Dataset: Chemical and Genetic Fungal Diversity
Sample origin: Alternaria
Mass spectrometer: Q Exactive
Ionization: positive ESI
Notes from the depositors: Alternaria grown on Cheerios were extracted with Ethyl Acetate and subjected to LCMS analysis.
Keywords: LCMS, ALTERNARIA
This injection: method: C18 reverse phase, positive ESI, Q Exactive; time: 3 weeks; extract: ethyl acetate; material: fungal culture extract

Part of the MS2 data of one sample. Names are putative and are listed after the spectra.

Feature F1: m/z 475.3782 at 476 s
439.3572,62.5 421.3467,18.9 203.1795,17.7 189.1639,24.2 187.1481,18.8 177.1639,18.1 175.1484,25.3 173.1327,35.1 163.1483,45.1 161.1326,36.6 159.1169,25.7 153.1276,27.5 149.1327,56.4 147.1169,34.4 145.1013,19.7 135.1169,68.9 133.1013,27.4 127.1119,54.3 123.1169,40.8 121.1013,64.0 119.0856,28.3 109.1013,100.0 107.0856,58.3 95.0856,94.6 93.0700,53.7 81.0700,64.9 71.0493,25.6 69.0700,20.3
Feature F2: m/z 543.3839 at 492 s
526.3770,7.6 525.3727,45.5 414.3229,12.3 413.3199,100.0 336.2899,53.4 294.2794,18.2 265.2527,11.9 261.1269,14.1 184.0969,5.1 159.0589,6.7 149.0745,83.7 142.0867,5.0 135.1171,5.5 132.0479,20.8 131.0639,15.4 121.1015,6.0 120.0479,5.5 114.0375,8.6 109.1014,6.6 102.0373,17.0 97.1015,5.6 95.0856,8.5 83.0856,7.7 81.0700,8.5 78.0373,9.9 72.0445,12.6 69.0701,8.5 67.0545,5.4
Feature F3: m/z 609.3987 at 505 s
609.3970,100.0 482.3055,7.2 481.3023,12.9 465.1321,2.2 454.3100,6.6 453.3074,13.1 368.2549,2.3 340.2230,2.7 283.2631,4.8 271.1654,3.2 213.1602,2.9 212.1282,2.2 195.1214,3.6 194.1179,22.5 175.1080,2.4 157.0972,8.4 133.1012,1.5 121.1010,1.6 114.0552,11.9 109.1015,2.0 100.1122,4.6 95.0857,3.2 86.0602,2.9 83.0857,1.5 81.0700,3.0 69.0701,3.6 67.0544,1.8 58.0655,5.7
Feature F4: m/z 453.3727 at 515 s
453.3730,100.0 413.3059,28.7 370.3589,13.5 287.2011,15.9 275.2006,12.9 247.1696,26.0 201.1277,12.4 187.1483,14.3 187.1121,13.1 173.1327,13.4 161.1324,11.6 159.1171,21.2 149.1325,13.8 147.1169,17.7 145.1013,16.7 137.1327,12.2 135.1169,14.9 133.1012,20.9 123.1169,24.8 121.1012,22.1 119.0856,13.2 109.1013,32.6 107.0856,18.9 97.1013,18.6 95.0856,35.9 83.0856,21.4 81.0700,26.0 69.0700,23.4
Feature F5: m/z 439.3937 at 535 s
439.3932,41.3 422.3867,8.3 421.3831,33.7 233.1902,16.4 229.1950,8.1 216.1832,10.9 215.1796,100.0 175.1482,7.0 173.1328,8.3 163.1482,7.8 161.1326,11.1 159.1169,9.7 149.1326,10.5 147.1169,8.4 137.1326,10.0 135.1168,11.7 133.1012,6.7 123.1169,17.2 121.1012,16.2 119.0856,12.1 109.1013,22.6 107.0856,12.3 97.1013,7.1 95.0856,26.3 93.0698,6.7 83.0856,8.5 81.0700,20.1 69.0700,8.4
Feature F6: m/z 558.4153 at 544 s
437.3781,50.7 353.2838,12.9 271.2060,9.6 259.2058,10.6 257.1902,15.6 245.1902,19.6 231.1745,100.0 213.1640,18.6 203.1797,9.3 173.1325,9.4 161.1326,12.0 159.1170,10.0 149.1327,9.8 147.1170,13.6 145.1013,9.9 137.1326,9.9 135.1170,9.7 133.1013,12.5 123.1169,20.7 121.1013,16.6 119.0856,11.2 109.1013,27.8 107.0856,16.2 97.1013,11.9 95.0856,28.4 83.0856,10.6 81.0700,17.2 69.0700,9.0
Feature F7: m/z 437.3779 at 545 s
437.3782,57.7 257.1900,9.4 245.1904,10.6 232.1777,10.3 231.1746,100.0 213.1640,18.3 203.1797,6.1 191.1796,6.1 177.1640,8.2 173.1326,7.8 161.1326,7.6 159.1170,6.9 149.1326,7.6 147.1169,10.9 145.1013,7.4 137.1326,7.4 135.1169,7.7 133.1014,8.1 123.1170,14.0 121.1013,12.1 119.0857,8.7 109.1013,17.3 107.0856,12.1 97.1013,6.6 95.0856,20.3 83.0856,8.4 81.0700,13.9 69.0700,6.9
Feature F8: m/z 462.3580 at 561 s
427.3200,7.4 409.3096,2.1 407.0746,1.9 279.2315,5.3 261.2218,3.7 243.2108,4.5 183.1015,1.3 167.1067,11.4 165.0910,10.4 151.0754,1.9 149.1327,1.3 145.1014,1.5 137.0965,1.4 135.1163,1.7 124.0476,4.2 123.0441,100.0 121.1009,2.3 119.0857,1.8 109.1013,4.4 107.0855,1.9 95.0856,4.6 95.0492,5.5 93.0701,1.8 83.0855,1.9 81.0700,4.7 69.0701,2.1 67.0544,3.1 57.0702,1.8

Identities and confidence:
F1 (475.3782): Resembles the [M+H]+ spectrum of Panaxadiol (CC1(C)CCCC(C)(C2CCC3(C)C2C(O)CC2C4(C)CCC(O)C(C)(C)C4CCC23C)O1, m/z 461.3989); the precursor differs by +O -H2. Likely C30H50O4, observed as [M+H]+. Reads as CH2 oxidized to a carbonyl. The scaffold is a hypothesis.
Peak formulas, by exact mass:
69.0700: C5H9+
71.0493: C4H7O+
81.0700: C6H9+
93.0700: C7H9+
95.0856: C7H11+
107.0856: C8H11+
109.1013: C8H13+
119.0856: C9H11+
121.1013: C9H13+
123.1169: C9H15+
127.1119: C8H15O+
133.1013: C10H13+
135.1169: C10H15+
145.1013: C11H13+
147.1169: C11H15+
149.1327: C11H17+
159.1169: C12H15+
161.1326: C12H17+
163.1483: C12H19+
173.1327: C13H17+
175.1484: C13H19+
187.1481: C14H19+
189.1639: C14H21+
203.1795: C15H23+
421.3467: C30H45O+ (3 H2O lost)
439.3572: C30H47O2+ (2 H2O lost)
F2 (543.3839): C29H55N2O5S+; most likely C29H54N2O5S as [M+H]+. No structure assigned.
Peak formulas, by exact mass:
67.0545: C5H7+
69.0701: C5H9+
72.0445: C3H6NO+
78.0373: C2H8NS+
81.0700: C6H9+
83.0856: C6H11+
95.0856: C7H11+
97.1015: C7H13+
102.0373: C4H8NS+
109.1014: C8H13+
114.0375: C5H8NS+
120.0479: C4H10NOS+
121.1015: C9H13+
131.0639: C5H11N2S+
132.0479: C5H10NOS+
135.1171: C10H15+
142.0867: C7H12NO2+
149.0745: C5H13N2OS+
159.0589: C6H11N2OS+
184.0969: C9H14NO3+
265.2527: C18H33O+
294.2794: C19H36NO+
336.2899: C21H38NO2+
413.3199: C23H45N2O2S+
525.3727: C29H53N2O4S+ (H2O lost)
Chance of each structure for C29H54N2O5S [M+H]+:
0.11 CCCCCCCCC=CCCCCCCCC(=O)SCCNC(=O)CCNC(=O)C(O)C(C)(C)CO (in silico)
0.89 none of these
F3 (609.3987): C30H53N6O7+; most likely C30H52N6O7 as [M+H]+. No structure assigned. Class: Peptidomimetics.
Peak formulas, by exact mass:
58.0655: C3H8N+
67.0544: C5H7+
69.0701: C5H9+
81.0700: C6H9+
83.0857: C6H11+
86.0602: C4H8NO+
95.0857: C7H11+
100.1122: C6H14N+
109.1015: C8H13+
114.0552: C5H8NO2+
121.1010: C9H13+
133.1012: C10H13+
157.0972: C7H13N2O2+
175.1080: C7H15N2O3+
194.1179: C11H16NO2+
212.1282: C11H18NO3+
213.1602: C11H21N2O2+
271.1654: C13H23N2O4+
283.2631: C18H35O2+
340.2230: C17H30N3O4+
368.2549: C19H34N3O4+
453.3074: C23H41N4O5+
481.3023: C24H41N4O6+
609.3970: precursor
F4 (453.3727): Ion formula C31H49O2+; adduct and structure open. (p = 1.00).
Peak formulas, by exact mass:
69.0700: C5H9+
81.0700: C6H9+
83.0856: C6H11+
95.0856: C7H11+
97.1013: C7H13+
107.0856: C8H11+
109.1013: C8H13+
119.0856: C9H11+
121.1012: C9H13+
123.1169: C9H15+
133.1012: C10H13+
135.1169: C10H15+
137.1327: C10H17+
145.1013: C11H13+
147.1169: C11H15+
149.1325: C11H17+
159.1171: C12H15+
161.1324: C12H17+
173.1327: C13H17+
187.1121: C13H15O+
187.1483: C14H19+
201.1277: C14H17O+
247.1696: C16H23O2+
275.2006: C18H27O2+
287.2011: C19H27O2+
370.3589: C27H46+•
453.3730: precursor
F5 (439.3937): Ion formula C31H51O+; adduct and structure open.
Peak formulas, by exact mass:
69.0700: C5H9+
81.0700: C6H9+
83.0856: C6H11+
93.0698: C7H9+
95.0856: C7H11+
97.1013: C7H13+
107.0856: C8H11+
109.1013: C8H13+
119.0856: C9H11+
121.1012: C9H13+
123.1169: C9H15+
133.1012: C10H13+
135.1168: C10H15+
137.1326: C10H17+
147.1169: C11H15+
149.1326: C11H17+
159.1169: C12H15+
161.1326: C12H17+
163.1482: C12H19+
173.1328: C13H17+
175.1482: C13H19+
215.1796: C16H23+
229.1950: C17H25+
233.1902: C16H25O+
421.3831: C31H49+ (H2O lost)
439.3932: precursor
F6 (558.4153): Ion formula C34H56NO5+; adduct and structure open.
Peak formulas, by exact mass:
69.0700: C5H9+
81.0700: C6H9+
83.0856: C6H11+
95.0856: C7H11+
97.1013: C7H13+
107.0856: C8H11+
109.1013: C8H13+
119.0856: C9H11+
121.1013: C9H13+
123.1169: C9H15+
133.1013: C10H13+
135.1170: C10H15+
137.1326: C10H17+
145.1013: C11H13+
147.1170: C11H15+
149.1327: C11H17+
159.1170: C12H15+
161.1326: C12H17+
173.1325: C13H17+
203.1797: C15H23+
213.1640: C16H21+
231.1745: C16H23O+
245.1902: C17H25O+
257.1902: C18H25O+
259.2058: C18H27O+
271.2060: C19H27O+
353.2838: C25H37O+
437.3781: C31H49O+
F7 (437.3779): Ion formula C31H49O+; adduct and structure open.
Peak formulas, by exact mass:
69.0700: C5H9+
81.0700: C6H9+
83.0856: C6H11+
95.0856: C7H11+
97.1013: C7H13+
107.0856: C8H11+
109.1013: C8H13+
119.0857: C9H11+
121.1013: C9H13+
123.1170: C9H15+
133.1014: C10H13+
135.1169: C10H15+
137.1326: C10H17+
145.1013: C11H13+
147.1169: C11H15+
149.1326: C11H17+
159.1170: C12H15+
161.1326: C12H17+
173.1326: C13H17+
177.1640: C13H21+
191.1796: C14H23+
203.1797: C15H23+
213.1640: C16H21+
231.1746: C16H23O+
245.1904: C17H25O+
257.1900: C18H25O+
437.3782: precursor
F8 (462.3580): C28H48NO4+; most likely C28H44O4 as [M+NH4]+. No structure assigned. (p = 0.98).
Peak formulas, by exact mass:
81.0700: C6H9+
95.0492: C6H7O+
95.0856: C7H11+
109.1013: C8H13+
123.0441: C7H7O2+
165.0910: C10H13O2+
167.1067: C10H15O2+
243.2108: C18H27+
279.2315: C18H31O2+
427.3200: C28H43O3+ (H2O + NH3 lost)
